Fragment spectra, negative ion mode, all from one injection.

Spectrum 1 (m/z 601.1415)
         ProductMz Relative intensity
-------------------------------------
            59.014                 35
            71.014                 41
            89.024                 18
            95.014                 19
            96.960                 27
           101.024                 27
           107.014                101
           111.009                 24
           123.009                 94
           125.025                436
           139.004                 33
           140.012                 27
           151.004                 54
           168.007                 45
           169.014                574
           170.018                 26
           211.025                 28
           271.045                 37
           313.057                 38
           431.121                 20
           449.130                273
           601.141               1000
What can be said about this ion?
C25H29O17-; most likely C25H30O17 as [M-H]-. No structure assigned. Energy setting: 27.5.
Annotated peaks: m/z 59.014 C2H3O2-; m/z 71.014 C3H3O2-; m/z 101.024 C4H5O3-; m/z 111.009 C5H3O3-; m/z 125.025 C6H5O3-; m/z 169.014 C7H5O5-; m/z 211.025 C9H7O6-; m/z 313.057 C13H13O9-; m/z 449.130 C18H25O13-; m/z 601.141 C25H29O17- (precursor)

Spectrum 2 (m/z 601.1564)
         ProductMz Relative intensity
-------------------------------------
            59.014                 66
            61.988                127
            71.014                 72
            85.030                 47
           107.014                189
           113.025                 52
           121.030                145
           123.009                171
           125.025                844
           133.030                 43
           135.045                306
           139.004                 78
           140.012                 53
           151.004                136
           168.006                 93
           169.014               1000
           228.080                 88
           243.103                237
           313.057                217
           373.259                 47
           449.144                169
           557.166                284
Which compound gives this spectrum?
Tentative composition C29H29O14-. Energy setting: 27.5.
Annotated peaks: m/z 59.014 C2H3O2-; m/z 71.014 C3H3O2-; m/z 85.030 C4H5O2-; m/z 113.025 C5H5O3-; m/z 121.030 C7H5O2-; m/z 125.025 C6H5O3-; m/z 133.030 C8H5O2-; m/z 135.045 C8H7O2-; m/z 169.014 C7H5O5-; m/z 243.103 C15H15O3-; m/z 313.057 C13H13O9-; m/z 557.166 C28H29O12- loss of CO2

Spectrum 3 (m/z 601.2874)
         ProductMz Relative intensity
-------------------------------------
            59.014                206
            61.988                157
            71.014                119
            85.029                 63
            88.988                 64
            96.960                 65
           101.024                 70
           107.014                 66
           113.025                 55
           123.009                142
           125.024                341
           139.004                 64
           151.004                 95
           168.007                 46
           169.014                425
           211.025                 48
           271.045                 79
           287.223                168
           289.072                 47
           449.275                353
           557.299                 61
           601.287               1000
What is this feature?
The ion is C29H45O13-. Energy setting: 27.5.
Annotated peaks: m/z 59.014 C2H3O2-; m/z 71.014 C3H3O2-; m/z 85.029 C4H5O2-; m/z 88.988 C2HO4-; m/z 101.024 C4H5O3-; m/z 113.025 C5H5O3-; m/z 125.024 C6H5O3-; m/z 168.007 C7H4O5-•; m/z 169.014 C7H5O5-; m/z 211.025 C9H7O6-; m/z 287.223 C16H31O4-; m/z 289.072 C15H13O6-; m/z 449.275 C22H41O9-; m/z 557.299 C28H45O11- loss of CO2; m/z 601.287 C29H45O13- (precursor)

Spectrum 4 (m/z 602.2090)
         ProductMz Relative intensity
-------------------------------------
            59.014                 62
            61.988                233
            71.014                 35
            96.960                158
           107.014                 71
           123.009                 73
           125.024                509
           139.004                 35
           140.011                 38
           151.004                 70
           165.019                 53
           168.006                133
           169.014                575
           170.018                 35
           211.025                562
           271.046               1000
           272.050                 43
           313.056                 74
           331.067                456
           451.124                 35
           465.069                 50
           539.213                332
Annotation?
Tentative composition C26H36NO15-. Energy setting: 27.5.
Annotated peaks: m/z 59.014 C2H3O2-; m/z 125.024 C6H5O3-; m/z 165.019 C8H5O4-; m/z 168.006 C7H4O5-•; m/z 169.014 C7H5O5-; m/z 211.025 C9H7O6-; m/z 271.046 C11H11O8-; m/z 313.056 C13H13O9-; m/z 331.067 C13H15O10-

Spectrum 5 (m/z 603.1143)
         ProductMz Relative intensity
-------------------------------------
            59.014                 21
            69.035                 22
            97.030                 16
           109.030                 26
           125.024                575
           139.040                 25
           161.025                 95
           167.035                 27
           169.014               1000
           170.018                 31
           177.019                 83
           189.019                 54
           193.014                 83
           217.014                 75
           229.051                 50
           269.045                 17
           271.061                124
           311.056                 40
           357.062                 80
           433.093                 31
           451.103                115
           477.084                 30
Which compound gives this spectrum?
C31H23O13-; most likely C31H24O13 as [M-H]-. No structure assigned. Energy setting: 27.5.
Annotated peaks: m/z 125.024 C6H5O3-; m/z 161.025 C9H5O3-; m/z 169.014 C7H5O5-; m/z 177.019 C9H5O4-; m/z 193.014 C9H5O5-; m/z 229.051 C13H9O4-; m/z 271.061 C15H11O5-; m/z 311.056 C17H11O6-; m/z 357.062 C18H13O8-; m/z 451.103 C24H19O9-

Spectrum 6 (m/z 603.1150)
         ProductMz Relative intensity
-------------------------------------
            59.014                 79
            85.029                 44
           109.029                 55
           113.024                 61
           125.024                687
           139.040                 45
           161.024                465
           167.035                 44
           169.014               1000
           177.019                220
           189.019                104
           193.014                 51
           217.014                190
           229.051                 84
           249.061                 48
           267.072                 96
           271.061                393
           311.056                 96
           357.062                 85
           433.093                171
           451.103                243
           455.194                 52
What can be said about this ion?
C31H23O13-; most likely C31H24O13 as [M-H]-. No structure assigned. Energy setting: 27.5.
Annotated peaks: m/z 59.014 C2H3O2-; m/z 85.029 C4H5O2-; m/z 109.029 C6H5O2-; m/z 113.024 C5H5O3-; m/z 125.024 C6H5O3-; m/z 139.040 C7H7O3-; m/z 161.024 C9H5O3-; m/z 167.035 C8H7O4-; m/z 169.014 C7H5O5-; m/z 177.019 C9H5O4-; m/z 193.014 C9H5O5-; m/z 229.051 C13H9O4-; m/z 271.061 C15H11O5-; m/z 311.056 C17H11O6-; m/z 357.062 C18H13O8-; m/z 433.093 C24H17O8-; m/z 451.103 C24H19O9-

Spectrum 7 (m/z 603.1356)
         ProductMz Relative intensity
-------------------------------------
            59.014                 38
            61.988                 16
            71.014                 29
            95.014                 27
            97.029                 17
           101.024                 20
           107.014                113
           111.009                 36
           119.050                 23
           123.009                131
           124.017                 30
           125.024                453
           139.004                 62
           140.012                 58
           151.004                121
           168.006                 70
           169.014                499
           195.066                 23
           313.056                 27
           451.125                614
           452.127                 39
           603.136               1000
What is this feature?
C28H27O15-; most likely C28H28O15 as [M-H]-. No structure assigned. Energy setting: 27.5.
Annotated peaks: m/z 59.014 C2H3O2-; m/z 71.014 C3H3O2-; m/z 95.014 C5H3O2-; m/z 111.009 C5H3O3-; m/z 125.024 C6H5O3-; m/z 168.006 C7H4O5-•; m/z 169.014 C7H5O5-; m/z 451.125 C21H23O11-; m/z 603.136 C28H27O15- (precursor)

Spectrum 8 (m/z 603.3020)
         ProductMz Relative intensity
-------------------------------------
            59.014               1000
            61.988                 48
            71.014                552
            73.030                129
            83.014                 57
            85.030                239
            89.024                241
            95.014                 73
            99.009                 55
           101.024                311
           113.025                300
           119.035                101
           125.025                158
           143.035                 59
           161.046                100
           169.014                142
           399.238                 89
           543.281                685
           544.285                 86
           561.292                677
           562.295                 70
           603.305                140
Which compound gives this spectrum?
The ion is C29H47O13-. Energy setting: 27.5.
Annotated peaks: m/z 59.014 C2H3O2-; m/z 71.014 C3H3O2-; m/z 73.030 C3H5O2-; m/z 83.014 C4H3O2-; m/z 85.030 C4H5O2-; m/z 89.024 C3H5O3-; m/z 95.014 C5H3O2-; m/z 99.009 C4H3O3-; m/z 101.024 C4H5O3-; m/z 113.025 C5H5O3-; m/z 119.035 C4H7O4-; m/z 125.025 C6H5O3-; m/z 143.035 C6H7O4-; m/z 161.046 C6H9O5-; m/z 169.014 C7H5O5-; m/z 399.238 C21H35O7-; m/z 543.281 C27H43O11- loss of C2H4O2; m/z 561.292 C27H45O12- loss of C2H2O; m/z 603.305 C29H47O13- (precursor)

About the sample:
Study organism: Calliandra haematocephala
MS platform: Q Exactive
Data set: Reference metabolome of Calliandra haematocephala, several tissues, redundant spectra removed
